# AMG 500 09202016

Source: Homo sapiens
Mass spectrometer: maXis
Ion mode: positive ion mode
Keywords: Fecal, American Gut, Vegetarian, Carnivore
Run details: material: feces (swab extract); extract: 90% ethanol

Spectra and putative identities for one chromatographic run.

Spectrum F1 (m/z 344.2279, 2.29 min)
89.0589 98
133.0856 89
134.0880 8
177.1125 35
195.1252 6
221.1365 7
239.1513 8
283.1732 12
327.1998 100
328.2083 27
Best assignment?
Ion formula C14H34NO8+; adduct and structure open.
Peak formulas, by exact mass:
- 89.0589 C4H9O2+
- 133.0856 C6H13O3+
- 177.1125 C11H15NO+•
- 283.1732 C12H27O7+ (loss of C2H7NO)
- 327.1998 C14H31O8+ (loss of NH3)

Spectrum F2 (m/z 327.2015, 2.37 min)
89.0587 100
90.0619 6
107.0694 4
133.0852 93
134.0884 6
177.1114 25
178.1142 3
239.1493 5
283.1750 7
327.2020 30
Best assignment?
Ion formula C14H31O8+; adduct and structure open. May be an in-source fragment.
Peak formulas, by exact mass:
- 89.0587 C4H9O2+
- 107.0694 C4H11O3+
- 133.0852 C6H13O3+
- 177.1114 C8H17O4+
- 283.1750 C12H27O7+ (loss of C2H4O)
- 327.2020 C14H31O8+ precursor

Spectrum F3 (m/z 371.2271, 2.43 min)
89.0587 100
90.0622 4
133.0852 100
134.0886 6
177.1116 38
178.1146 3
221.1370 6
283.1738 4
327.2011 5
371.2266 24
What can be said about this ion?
Ion formula C16H35O9+; adduct and structure open. Likely class: Organooxygen compounds.
Peak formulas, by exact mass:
- 89.0587 C4H9O2+
- 133.0852 C6H13O3+
- 177.1116 C8H17O4+
- 221.1370 C10H21O5+
- 327.2011 C14H31O8+ (loss of C2H4O)
- 371.2266 C16H35O9+ precursor

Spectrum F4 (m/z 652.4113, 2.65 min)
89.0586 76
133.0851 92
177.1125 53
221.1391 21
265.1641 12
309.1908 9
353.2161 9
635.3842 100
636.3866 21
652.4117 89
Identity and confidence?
Ion formula C28H62NO15+; adduct and structure open.
Peak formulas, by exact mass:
- 89.0586 C4H9O2+
- 133.0851 C6H13O3+
- 177.1125 C11H15NO+•
- 221.1391 C13H19NO2+•
- 265.1641 C12H25O6+
- 353.2161 C16H33O8+
- 635.3842 C28H59O15+ (loss of NH3)
- 652.4117 C28H62NO15+ precursor

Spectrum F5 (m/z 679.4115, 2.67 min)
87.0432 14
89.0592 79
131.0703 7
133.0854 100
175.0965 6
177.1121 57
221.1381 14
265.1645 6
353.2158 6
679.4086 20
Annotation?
Ion formula C30H63O16+; adduct and structure open.
Peak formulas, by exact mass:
- 87.0432 C4H7O2+
- 89.0592 C4H9O2+
- 131.0703 C6H11O3+
- 133.0854 C6H13O3+
- 175.0965 C8H15O4+
- 177.1121 C8H17O4+
- 221.1381 C10H21O5+
- 265.1645 C12H25O6+
- 353.2158 C16H33O8+
- 679.4086 C30H63O16+ precursor

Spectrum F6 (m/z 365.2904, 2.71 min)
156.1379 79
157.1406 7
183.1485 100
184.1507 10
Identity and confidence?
Ion formula C20H37N4O2+; adduct and structure open.
Peak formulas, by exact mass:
- 156.1379 C9H18NO+
- 183.1485 C10H19N2O+

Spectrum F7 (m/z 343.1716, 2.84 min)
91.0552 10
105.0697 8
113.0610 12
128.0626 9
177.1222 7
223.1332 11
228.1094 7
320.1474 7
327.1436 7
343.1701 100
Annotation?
Unknown.

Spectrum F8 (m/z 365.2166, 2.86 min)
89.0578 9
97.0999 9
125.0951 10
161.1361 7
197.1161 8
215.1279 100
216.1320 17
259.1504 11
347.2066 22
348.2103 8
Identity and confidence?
Likely formula C17H32O8 ([M+H]+, ion C17H33O8+).
Peak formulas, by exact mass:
- 97.0999 C7H13+
- 125.0951 C8H13O+
- 197.1161 C11H17O3+
- 215.1279 C11H19O4+
- 259.1504 C13H23O5+
- 347.2066 C17H31O7+ (loss of H2O)
Possible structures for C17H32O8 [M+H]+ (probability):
- O=C(O)CCCCCCCC(=O)OCCOCCOCCOCCO (in silico): 0.20
- bis[2-(2-hydroxyethoxy)ethyl] nonanedioate, O=C(CCCCCCCC(=O)OCCOCCO)OCCOCCO: 0.03
- not listed: 0.77

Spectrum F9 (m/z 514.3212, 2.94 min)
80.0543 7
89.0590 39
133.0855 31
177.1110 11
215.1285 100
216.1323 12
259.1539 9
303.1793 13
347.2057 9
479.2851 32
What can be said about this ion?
Ion formula C23H48NO11+; adduct and structure open.
Peak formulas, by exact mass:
- 89.0590 C4H9O2+
- 133.0855 C6H13O3+
- 177.1110 C8H17O4+
- 215.1285 C14H17NO+•
- 259.1539 C13H23O5+
- 479.2851 C23H43O10+ (loss of H2O + NH3)

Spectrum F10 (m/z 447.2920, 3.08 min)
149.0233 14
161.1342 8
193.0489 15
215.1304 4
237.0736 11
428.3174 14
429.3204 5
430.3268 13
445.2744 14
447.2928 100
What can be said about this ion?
Unknown.

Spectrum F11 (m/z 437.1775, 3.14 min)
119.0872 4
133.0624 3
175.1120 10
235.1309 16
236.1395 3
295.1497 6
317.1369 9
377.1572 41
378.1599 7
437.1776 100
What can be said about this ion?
Likely formula C20H30O9 ([M+Na]+, ion C20H30NaO9+).
Peak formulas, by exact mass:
- 133.0624 C7H10NaO+
- 235.1309 C14H19O3+
- 295.1497 C14H24NaO5+
- 317.1369 C18H21O5+
- 437.1776 C20H30NaO9+ precursor
Possible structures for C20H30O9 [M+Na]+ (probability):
- C=C(CCOC(C)=O)CC1CC(OC(C)=O)C(OC(C)=O)C(CCOC(C)=O)O1: 0.11
- CC(=O)OC(C)CC(CC(CC1CC2CC(CC(=O)O2)O1)OC(C)=O)OC(C)=O (in silico): 0.09
- CC(=O)OC(C)CC(CC(CC1CC(OC(C)=O)C=CO1)OC(C)=O)OC(C)=O (in silico): 0.05
- C=CC(CC(COC(C)=O)OC(C)=O)OC(C=C)CC(COC(C)=O)OC(C)=O: 0.04
- not listed: 0.71

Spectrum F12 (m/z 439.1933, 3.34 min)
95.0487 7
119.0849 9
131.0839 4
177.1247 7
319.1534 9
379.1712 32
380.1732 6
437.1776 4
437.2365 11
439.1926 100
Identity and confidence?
Likely formula C20H32O9 ([M+Na]+, ion C20H32NaO9+). Likely class: Carboxylic acids and derivatives.
Peak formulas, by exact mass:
- 95.0487 C6H7O+
- 119.0849 C9H11+
- 131.0839 C10H11+
- 177.1247 C10H18NaO+
- 319.1534 C18H23O5+
- 379.1712 C18H28NaO7+ (loss of C2H4O2)
- 439.1926 C20H32NaO9+ precursor
Possible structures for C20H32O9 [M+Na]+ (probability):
- CCCCC(OC(C)=O)C(OC(C)=O)C(OC(C)=O)C(CCCC=O)OC(C)=O: 0.08
- CC(=O)OC(C)CC(CC(CC1CC(OC(C)=O)CCO1)OC(C)=O)OC(C)=O: 0.07
- not listed: 0.85

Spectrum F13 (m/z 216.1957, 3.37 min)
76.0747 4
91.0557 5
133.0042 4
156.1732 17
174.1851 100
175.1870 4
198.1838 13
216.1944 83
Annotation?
Likely formula C12H25NO2 ([M+H]+, ion C12H26NO2+).
Peak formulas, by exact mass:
- 76.0747 C3H10NO+
- 156.1732 C10H22N+ (loss of C2H4O2)
- 174.1851 C10H24NO+ (loss of C2H2O)
- 198.1838 C12H24NO+ (loss of H2O)
- 216.1944 C12H26NO2+ precursor
Possible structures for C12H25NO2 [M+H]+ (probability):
- CCCCCCCCN(CCO)C(C)=O (in silico): 0.20
- not listed: 0.80

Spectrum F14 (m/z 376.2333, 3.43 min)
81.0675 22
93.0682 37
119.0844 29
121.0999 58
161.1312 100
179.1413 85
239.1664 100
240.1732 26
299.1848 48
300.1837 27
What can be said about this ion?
Ion formula C18H34NO7+; adduct and structure open.
Peak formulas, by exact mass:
- 93.0682 C7H9+
- 119.0844 C9H11+
- 121.0999 C9H13+
- 161.1312 C12H17+
- 179.1413 C12H19O+
- 239.1664 C17H21N+•
- 240.1732 C17H22N+
- 299.1848 C16H27O5+ (loss of C2H7NO2)

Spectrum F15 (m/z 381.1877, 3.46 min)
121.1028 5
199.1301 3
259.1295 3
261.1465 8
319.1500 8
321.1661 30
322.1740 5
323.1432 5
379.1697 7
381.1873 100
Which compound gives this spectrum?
Likely formula C18H30O7 ([M+Na]+, ion C18H30NaO7+).
Peak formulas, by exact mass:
- 261.1465 C16H21O3+
- 321.1661 C16H26NaO5+ (loss of C2H4O2)
- 323.1432 C15H24NaO6+ (loss of C3H6O)
- 381.1873 C18H30NaO7+ precursor
Possible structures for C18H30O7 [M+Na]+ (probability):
- 2-[6-(2,4-diacetyloxybutyl)-3-methyloxan-2-yl]ethyl acetate, CC(=O)OCCC(CC1CCC(C)C(CCOC(C)=O)O1)OC(C)=O: 0.15
- not listed: 0.85

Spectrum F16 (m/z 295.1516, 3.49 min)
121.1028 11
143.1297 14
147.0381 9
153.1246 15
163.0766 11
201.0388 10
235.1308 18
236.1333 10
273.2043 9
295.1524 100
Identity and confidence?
Unassigned.

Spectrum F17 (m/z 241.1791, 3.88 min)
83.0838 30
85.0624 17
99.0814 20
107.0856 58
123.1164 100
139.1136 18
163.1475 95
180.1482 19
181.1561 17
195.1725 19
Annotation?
Ion formula C14H25O3+; adduct and structure open.
Peak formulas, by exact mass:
- 83.0838 C6H11+
- 107.0856 C8H11+
- 123.1164 C9H15+
- 163.1475 C12H19+ (loss of C2H6O3)
- 195.1725 C13H23O+ (loss of CH2O2)
Possible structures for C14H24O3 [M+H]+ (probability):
- CC(=O)OCCCC1C(C)(C)CCC2OC21C: 0.05
- (3,6,7-trimethyl-8-oxonon-5-enyl) acetate, CC(=O)OCCC(C)CC=C(C)C(C)C(C)=O: 0.03
- (5-acetyl-3,6-dimethyloct-6-enyl) acetate, CC=C(C)C(CC(C)CCOC(C)=O)C(C)=O: 0.03
- not listed: 0.89

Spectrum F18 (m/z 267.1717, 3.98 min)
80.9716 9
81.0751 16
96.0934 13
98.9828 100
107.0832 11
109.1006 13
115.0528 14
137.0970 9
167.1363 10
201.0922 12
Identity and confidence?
Ion formula C12H28O4P+; adduct and structure open.
Peak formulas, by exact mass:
- 98.9828 H4O4P+
- 109.1006 C8H13+
Possible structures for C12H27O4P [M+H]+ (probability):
- Triisobutyl phosphate, CC(C)COP(=O)(OCC(C)C)OCC(C)C: 0.11
- Tributyl phosphate, CCCCOP(=O)(OCCCC)OCCCC: 0.08
- not listed: 0.81

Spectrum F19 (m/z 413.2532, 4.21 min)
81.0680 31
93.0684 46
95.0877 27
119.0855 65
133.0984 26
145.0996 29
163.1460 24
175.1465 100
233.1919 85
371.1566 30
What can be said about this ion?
Ion formula C22H37O7+; adduct and structure open.
Peak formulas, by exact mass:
- 93.0684 C7H9+
- 119.0855 C9H11+
- 145.0996 C11H13+
- 163.1460 C12H19+
- 175.1465 C13H19+

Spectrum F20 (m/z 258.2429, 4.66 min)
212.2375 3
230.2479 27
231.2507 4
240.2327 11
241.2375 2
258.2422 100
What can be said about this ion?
Likely formula C15H31NO2 ([M+H]+, ion C15H32NO2+).
Peak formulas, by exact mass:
- 230.2479 C14H32NO+ (loss of CO)
- 258.2422 C15H32NO2+ precursor

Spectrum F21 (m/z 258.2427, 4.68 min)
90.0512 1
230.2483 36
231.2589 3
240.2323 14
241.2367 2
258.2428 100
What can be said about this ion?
No confident match or formula.

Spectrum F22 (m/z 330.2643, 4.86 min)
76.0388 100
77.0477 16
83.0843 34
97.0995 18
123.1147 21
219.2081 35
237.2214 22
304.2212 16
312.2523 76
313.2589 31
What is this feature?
Ion formula C18H36NO4+; adduct and structure open. Likely class: Carboxylic acids and derivatives.
Peak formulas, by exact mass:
- 76.0388 C2H6NO2+
- 83.0843 C6H11+
- 97.0995 C7H13+
- 219.2081 C16H27+
- 237.2214 C16H29O+ (loss of C2H7NO3)
- 312.2523 C18H34NO3+ (loss of H2O)
Possible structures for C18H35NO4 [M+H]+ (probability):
- 3-hydroxyhexadecanoyl glycine, CCCCCCCCCCCCCC(O)CC(=O)NCC(=O)O: 0.13
- not listed: 0.87

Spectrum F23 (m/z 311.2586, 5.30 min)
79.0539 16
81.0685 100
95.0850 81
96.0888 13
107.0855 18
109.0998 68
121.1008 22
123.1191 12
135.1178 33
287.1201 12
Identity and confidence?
Ion formula C19H35O3+; adduct and structure open. Likely class: Fatty Acyls.
Peak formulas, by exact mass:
- 79.0539 C6H7+
- 81.0685 C6H9+
- 95.0850 C7H11+
- 107.0855 C8H11+
- 109.0998 C8H13+
- 121.1008 C9H13+

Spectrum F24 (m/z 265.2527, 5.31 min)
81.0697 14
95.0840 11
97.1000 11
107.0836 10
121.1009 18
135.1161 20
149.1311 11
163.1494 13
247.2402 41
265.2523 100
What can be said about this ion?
Ion formula C18H33O+; adduct and structure open. Likely class: Fatty Acyls.
Peak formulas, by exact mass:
- 81.0697 C6H9+
- 95.0840 C7H11+
- 97.1000 C7H13+
- 121.1009 C9H13+
- 135.1161 C10H15+
- 149.1311 C11H17+
- 247.2402 C18H31+ (loss of H2O)
- 265.2523 C18H33O+ precursor

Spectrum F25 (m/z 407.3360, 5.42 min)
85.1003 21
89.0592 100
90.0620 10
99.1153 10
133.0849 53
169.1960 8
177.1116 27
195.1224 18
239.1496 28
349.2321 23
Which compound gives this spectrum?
Tentative: Laureth-5 (C22H46O6, [M+H]+), CCCCCCCCCCCCOCCOCCOCCOCCOCCO, or a close isomer. The spectrum does not place double bonds or branches.
Peak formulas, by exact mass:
- 85.1003 C6H13+
- 99.1153 C7H15+
- 195.1224 C8H19O5+

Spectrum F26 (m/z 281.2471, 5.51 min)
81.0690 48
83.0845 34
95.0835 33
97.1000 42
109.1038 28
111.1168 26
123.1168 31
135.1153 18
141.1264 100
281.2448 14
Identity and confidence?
Ion formula C18H33O2+; adduct and structure open.
Peak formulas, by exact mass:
- 81.0690 C6H9+
- 83.0845 C6H11+
- 97.1000 C7H13+
- 111.1168 C8H15+
- 123.1168 C9H15+
- 135.1153 C10H15+
- 141.1264 C9H17O+
- 281.2448 C18H33O2+ precursor

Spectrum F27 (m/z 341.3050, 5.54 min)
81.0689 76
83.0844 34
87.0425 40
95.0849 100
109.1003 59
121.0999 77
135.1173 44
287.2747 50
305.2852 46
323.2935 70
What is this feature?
Likely formula C21H40O3 ([M+H]+, ion C21H41O3+).
Peak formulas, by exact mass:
- 81.0689 C6H9+
- 83.0844 C6H11+
- 87.0425 C4H7O2+
- 95.0849 C7H11+
- 109.1003 C8H13+
- 121.0999 C9H13+
- 323.2935 C21H39O2+ (loss of H2O)
Possible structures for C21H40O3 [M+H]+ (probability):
- henicosa-12,15-diene-1,2,4-triol, CCCCCC=CCC=CCCCCCCCC(O)CC(O)CO: 0.27
- henicosa-12,15-diene-1,2,3-triol, CCCCCC=CCC=CCCCCCCCCC(O)C(O)CO: 0.05
- not listed: 0.68

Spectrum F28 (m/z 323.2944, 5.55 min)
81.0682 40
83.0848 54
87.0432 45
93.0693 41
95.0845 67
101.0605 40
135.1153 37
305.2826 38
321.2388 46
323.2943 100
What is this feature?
Ion formula C21H39O2+; adduct and structure open. Co-elutes with F27, which gives this ion as a fragment: possibly formed in the source.
Peak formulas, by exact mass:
- 81.0682 C6H9+
- 83.0848 C6H11+
- 87.0432 C4H7O2+
- 93.0693 C7H9+
- 95.0845 C7H11+
- 135.1153 C10H15+
- 305.2826 C21H37O+ (loss of H2O)
- 323.2943 C21H39O2+ precursor

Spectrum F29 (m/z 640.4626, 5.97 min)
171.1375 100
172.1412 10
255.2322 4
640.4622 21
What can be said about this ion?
Likely formula C32H62O11 ([M+NH4]+, ion C32H66NO11+).
Peak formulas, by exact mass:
- 171.1375 C10H19O2+
- 640.4622 C32H66NO11+ precursor
Possible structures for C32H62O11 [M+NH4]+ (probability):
- CCCCCCCC(=O)OCCOCCOCCOCCOCCOCCOCCOCCOC(=O)CCCCCCC: 0.49
- CCCCCCCC(=O)OCCOCCOCCOCCOCCOCCOCCOCCOC(=O)C(CC)CCCC: 0.05
- not listed: 0.46

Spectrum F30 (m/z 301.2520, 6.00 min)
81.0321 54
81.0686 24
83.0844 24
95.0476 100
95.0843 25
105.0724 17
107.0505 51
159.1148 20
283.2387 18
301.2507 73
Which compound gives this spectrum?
Ion formula C21H33O+; adduct and structure open.
Peak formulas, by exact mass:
- 81.0321 C5H5O+
- 81.0686 C6H9+
- 83.0844 C6H11+
- 95.0476 C6H7O+
- 95.0843 C7H11+
- 159.1148 C12H15+
- 283.2387 C21H31+ (loss of H2O)
- 301.2507 C21H33O+ precursor

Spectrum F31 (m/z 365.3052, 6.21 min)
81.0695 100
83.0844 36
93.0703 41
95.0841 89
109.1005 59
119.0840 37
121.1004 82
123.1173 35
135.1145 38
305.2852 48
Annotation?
Ion formula C23H41O3+; adduct and structure open.
Peak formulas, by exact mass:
- 81.0695 C6H9+
- 83.0844 C6H11+
- 93.0703 C7H9+
- 95.0841 C7H11+
- 109.1005 C8H13+
- 119.0840 C9H11+
- 121.1004 C9H13+

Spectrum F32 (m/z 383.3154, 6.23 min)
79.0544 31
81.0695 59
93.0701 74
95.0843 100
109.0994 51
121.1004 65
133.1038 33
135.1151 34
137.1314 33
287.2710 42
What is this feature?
Likely formula C23H42O4 ([M+H]+, ion C23H43O4+).
Peak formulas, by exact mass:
- 79.0544 C6H7+
- 81.0695 C6H9+
- 93.0701 C7H9+
- 95.0843 C7H11+
- 109.0994 C8H13+
- 121.1004 C9H13+
- 135.1151 C10H15+
- 137.1314 C10H17+
- 287.2710 C21H35+ (loss of C2H8O4)

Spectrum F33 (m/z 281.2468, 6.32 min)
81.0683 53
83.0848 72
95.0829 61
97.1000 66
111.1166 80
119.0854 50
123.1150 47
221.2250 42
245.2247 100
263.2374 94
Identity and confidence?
Ion formula C18H33O2+; adduct and structure open.
Peak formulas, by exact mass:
- 81.0683 C6H9+
- 83.0848 C6H11+
- 97.1000 C7H13+
- 111.1166 C8H15+
- 119.0854 C9H11+
- 123.1150 C9H15+
- 221.2250 C16H29+ (loss of C2H4O2)
- 245.2247 C18H29+ (loss of 2 H2O)
